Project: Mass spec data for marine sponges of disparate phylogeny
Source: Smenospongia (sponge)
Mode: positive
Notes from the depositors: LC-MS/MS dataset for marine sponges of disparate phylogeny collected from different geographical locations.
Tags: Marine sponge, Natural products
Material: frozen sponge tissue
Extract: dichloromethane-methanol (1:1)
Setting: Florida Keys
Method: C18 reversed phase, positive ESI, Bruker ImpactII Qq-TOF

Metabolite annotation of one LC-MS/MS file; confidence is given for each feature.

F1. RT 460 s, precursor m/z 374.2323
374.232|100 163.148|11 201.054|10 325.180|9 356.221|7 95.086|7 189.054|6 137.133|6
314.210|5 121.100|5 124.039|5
C22H32NO4+; most likely C22H31NO4 as [M+H]+. No structure assigned. Estimated probability 0.92.
Annotated peaks: 95.086 = C7H11+ | 121.100 = C9H13+ | 124.039 = C6H6NO2+ | 137.133 = C10H17+ | 163.148 = C12H19+ | 189.054 = C11H9O3+ | 201.054 = C12H9O3+ | 314.210 = C20H28NO2+ (C2H4O2 lost) | 325.180 = C21H25O3+ (CH7NO lost) | 356.221 = C22H30NO3+ (H2O lost) | 374.232 = precursor

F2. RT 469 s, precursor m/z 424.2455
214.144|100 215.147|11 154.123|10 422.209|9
Unknown.

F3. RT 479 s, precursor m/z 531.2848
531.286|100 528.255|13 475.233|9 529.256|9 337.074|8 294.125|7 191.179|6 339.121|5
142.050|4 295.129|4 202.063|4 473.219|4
No confident match or formula.

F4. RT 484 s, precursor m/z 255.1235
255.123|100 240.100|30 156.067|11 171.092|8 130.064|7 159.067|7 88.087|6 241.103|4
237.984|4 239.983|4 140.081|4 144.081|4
C14H15N4O+; most likely C14H14N4O as [M+H]+. No structure assigned. Estimated probability 0.93.
Ranked candidates for C14H14N4O [M+H]+: 20% [H]N=C1N(C)C(=O)C(=Cc2c[nH]c3ccccc23)N1C | 20% CN=C1N=C(O)C(=Cc2c[nH]c3ccccc23)N1C | 11% CNc1nc(C=C2C=Nc3ccccc32)c(O)n1C | 49% not listed
Annotated peaks: 130.064 = C9H8N+ | 140.081 = C6H10N3O+ | 144.081 = C10H10N+ | 156.067 = C10H8N2+• | 159.067 = C10H9NO+• | 171.092 = C11H11N2+ (C3H4N2O lost) | 240.100 = C13H12N4O+• | 255.123 = precursor

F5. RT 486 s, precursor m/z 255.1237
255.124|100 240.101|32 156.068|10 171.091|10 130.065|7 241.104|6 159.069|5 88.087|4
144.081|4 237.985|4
C14H15N4O+; most likely C14H14N4O as [M+H]+. No structure assigned. Estimated probability 0.93.
Ranked candidates for C14H14N4O [M+H]+: 20% [H]N=C1N(C)C(=O)C(=Cc2c[nH]c3ccccc23)N1C | 20% CN=C1N=C(O)C(=Cc2c[nH]c3ccccc23)N1C | 11% CNc1nc(C=C2C=Nc3ccccc32)c(O)n1C | 49% not listed
Annotated peaks: 130.065 = C9H8N+ | 144.081 = C10H10N+ | 156.068 = C10H8N2+• | 171.091 = C11H11N2+ (C3H4N2O lost) | 240.101 = C13H12N4O+• | 255.124 = precursor

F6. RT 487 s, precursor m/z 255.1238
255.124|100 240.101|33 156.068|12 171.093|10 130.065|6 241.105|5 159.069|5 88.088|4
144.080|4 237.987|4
C14H15N4O+; most likely C14H14N4O as [M+H]+. No structure assigned. Estimated probability 0.93.
Ranked candidates for C14H14N4O [M+H]+: 20% [H]N=C1N(C)C(=O)C(=Cc2c[nH]c3ccccc23)N1C | 20% CN=C1N=C(O)C(=Cc2c[nH]c3ccccc23)N1C | 11% CNc1nc(C=C2C=Nc3ccccc32)c(O)n1C | 49% not listed
Annotated peaks: 130.065 = C9H8N+ | 144.080 = C10H10N+ | 156.068 = C10H8N2+• | 240.101 = C13H12N4O+• | 255.124 = precursor

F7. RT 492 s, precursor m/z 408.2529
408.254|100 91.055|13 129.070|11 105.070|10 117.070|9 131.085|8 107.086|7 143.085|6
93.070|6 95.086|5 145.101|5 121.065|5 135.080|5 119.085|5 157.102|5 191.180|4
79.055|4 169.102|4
Tentative composition C26H34NO3+. Estimated probability 0.75.
Annotated peaks: 79.055 = C6H7+ | 91.055 = C7H7+ | 93.070 = C7H9+ | 95.086 = C7H11+ | 105.070 = C8H9+ | 107.086 = C8H11+ | 117.070 = C9H9+ | 119.085 = C9H11+ | 121.065 = C8H9O+ | 129.070 = C10H9+ | 131.085 = C10H11+ | 135.080 = C9H11O+ | 143.085 = C11H11+ | 145.101 = C11H13+ | 157.102 = C12H13+ | 408.254 = precursor

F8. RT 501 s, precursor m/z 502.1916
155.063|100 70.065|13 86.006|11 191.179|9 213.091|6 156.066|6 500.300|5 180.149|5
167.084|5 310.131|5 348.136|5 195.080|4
Level 3: related to the [M+H]+ ion of a known compound, CC(C)C(=NC(=O)C(C)CCC(=CCl)Cc1ccccc1)C(=O)N1CCCC1c1nccs1, with +O (+15.9949 Da). 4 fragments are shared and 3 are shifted. Ion C26H33ClN3O3S+, neutral C26H32ClN3O3S. The scaffold is a hypothesis.
Annotated peaks: 70.065 = C4H8N+ | 86.006 = C3H4NS+ | 155.063 = C7H11N2S+ | 213.091 = C14H13O2+

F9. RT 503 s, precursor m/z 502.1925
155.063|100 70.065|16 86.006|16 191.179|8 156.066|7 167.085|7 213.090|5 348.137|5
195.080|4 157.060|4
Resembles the [M+H]+ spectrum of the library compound (CC(C)C(=NC(=O)C(C)CCC(=CCl)Cc1ccccc1)C(=O)N1CCCC1c1nccs1, m/z 486.1977); the precursor differs by +O. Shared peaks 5, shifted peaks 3. So [M+H]+ of C26H32ClN3O3S. The scaffold is a hypothesis.
Annotated peaks: 70.065 = C4H8N+ | 86.006 = C3H4NS+ | 155.063 = C7H11N2S+ | 157.060 = C6H9N2O3+ | 195.080 = C14H11O+ | 213.090 = C14H13O2+

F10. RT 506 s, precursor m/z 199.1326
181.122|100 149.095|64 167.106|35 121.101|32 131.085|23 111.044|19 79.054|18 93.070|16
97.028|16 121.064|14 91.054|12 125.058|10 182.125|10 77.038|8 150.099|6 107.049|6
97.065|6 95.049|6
Ion formula C11H19O3+; adduct and structure open. Estimated probability 1.00.
Annotated peaks: 77.038 = C6H5+ | 79.054 = C6H7+ | 91.054 = C7H7+ | 93.070 = C7H9+ | 95.049 = C6H7O+ | 97.028 = C5H5O2+ | 97.065 = C6H9O+ | 107.049 = C7H7O+ (C4H12O2 lost) | 111.044 = C6H7O2+ (C5H12O lost) | 121.064 = C8H9O+ (C3H10O2 lost) | 121.101 = C9H13+ (C2H6O3 lost) | 125.058 = C7H9O2+ (C4H10O lost) | 131.085 = C10H11+ (CH8O3 lost) | 149.095 = C10H13O+ (CH6O2 lost) | 167.106 = C10H15O2+ (CH4O lost) | 181.122 = C11H17O2+ (H2O lost)

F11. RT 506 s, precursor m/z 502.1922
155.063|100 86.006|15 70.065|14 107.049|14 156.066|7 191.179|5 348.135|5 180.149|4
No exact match. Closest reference: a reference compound, CC(C)C(=NC(=O)C(C)CCC(=CCl)Cc1ccccc1)C(=O)N1CCCC1c1nccs1 ([M+H]+ 486.1977), shifted by +15.9949 (+O). 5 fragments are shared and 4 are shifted. Likely C26H32ClN3O3S, observed as [M+H]+. Reads as an extra oxygen (hydroxylated or oxidized form). Treat the relationship as a lead only.
Annotated peaks: 70.065 = C4H8N+ | 86.006 = C3H4NS+ | 107.049 = C7H7O+ | 155.063 = C7H11N2S+

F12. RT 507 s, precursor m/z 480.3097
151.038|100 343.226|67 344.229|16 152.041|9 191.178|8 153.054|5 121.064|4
Unknown.
